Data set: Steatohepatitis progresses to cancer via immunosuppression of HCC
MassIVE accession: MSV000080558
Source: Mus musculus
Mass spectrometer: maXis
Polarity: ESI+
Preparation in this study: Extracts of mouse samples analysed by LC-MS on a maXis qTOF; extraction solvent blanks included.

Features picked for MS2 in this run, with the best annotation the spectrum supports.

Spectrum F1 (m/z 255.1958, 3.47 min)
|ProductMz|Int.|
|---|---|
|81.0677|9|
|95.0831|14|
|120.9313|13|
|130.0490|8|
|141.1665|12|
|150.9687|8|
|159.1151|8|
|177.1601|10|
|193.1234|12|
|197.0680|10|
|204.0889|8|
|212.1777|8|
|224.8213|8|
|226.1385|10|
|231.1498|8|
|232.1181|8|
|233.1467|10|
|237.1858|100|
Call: Ion formula C15H27O3+; adduct and structure open. Estimated probability 0.92.
Peak formulas, by exact mass: 159.1151 C12H15+ (loss of C3H12O3) | 193.1234 C12H17O2+ (loss of C3H10O) | 237.1858 C15H25O2+ (loss of H2O)

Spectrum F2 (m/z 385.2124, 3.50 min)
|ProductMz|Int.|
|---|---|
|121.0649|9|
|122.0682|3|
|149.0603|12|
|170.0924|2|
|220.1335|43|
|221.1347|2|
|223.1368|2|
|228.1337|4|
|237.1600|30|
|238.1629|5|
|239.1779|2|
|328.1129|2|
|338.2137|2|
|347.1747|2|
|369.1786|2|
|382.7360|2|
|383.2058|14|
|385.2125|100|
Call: Ion formula C22H29N2O4+; adduct and structure open. Estimated probability 0.99.
Peak formulas, by exact mass: 121.0649 C8H9O+ | 149.0603 C9H9O2+ | 220.1335 C13H18NO2+ (loss of C9H11NO2) | 237.1600 C13H21N2O2+ (loss of C9H8O2) | 385.2125 C22H29N2O4+ (precursor)

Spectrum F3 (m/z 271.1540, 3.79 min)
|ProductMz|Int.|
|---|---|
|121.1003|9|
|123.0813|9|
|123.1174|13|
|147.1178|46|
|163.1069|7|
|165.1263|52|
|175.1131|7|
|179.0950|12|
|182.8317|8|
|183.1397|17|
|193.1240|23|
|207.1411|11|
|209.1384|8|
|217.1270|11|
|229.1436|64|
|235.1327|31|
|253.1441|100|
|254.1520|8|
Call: Likely formula C14H22O5 ([M+H]+, ion C14H23O5+). Estimated probability 0.90.
Peak formulas, by exact mass: 121.1003 C9H13+ (loss of C5H10O5) | 123.0813 C8H11O+ (loss of C6H12O4) | 123.1174 C9H15+ (loss of C5H8O5) | 147.1178 C11H15+ (loss of C3H8O5) | 165.1263 C11H17O+ (loss of C3H6O4) | 175.1131 C12H15O+ (loss of C2H8O4) | 183.1397 C11H19O2+ (loss of C3H4O3) | 193.1240 C12H17O2+ (loss of C2H6O3) | 229.1436 C12H21O4+ (loss of C2H2O) | 235.1327 C14H19O3+ (loss of 2 H2O) | 253.1441 C14H21O4+ (loss of H2O)

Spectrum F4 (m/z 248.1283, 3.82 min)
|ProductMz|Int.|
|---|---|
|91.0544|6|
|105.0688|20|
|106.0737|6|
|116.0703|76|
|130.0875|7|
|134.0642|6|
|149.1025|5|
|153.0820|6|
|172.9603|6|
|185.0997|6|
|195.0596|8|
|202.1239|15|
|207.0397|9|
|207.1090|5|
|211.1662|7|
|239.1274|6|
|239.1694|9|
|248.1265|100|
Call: Likely formula C14H17NO3 ([M+H]+, ion C14H18NO3+). Likely class: Carboxylic acids and derivatives. Estimated probability 0.97.
Peak formulas, by exact mass: 91.0544 C7H7+ (loss of C7H11NO3) | 105.0688 C8H9+ (loss of C6H9NO3) | 116.0703 C5H10NO2+ (loss of C9H8O) | 130.0875 C6H12NO2+ (loss of C8H6O) | 202.1239 C13H16NO+ (loss of CH2O2) | 248.1265 C14H18NO3+ (precursor)

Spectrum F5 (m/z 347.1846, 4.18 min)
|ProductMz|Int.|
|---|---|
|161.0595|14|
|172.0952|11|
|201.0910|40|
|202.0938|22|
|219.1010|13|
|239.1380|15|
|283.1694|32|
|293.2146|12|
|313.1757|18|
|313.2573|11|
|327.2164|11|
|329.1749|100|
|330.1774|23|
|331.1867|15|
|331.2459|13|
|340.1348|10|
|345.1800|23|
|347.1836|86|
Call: Ion formula C20H27O5+; adduct and structure open. Estimated probability 0.92.
Peak formulas, by exact mass: 161.0595 C10H9O2+ (loss of C10H18O3) | 201.0910 C13H13O2+ (loss of C7H14O3) | 219.1010 C13H15O3+ (loss of C7H12O2) | 283.1694 C19H23O2+ (loss of CH2O2 + H2O) | 329.1749 C20H25O4+ (loss of H2O) | 347.1836 C20H27O5+ (precursor)
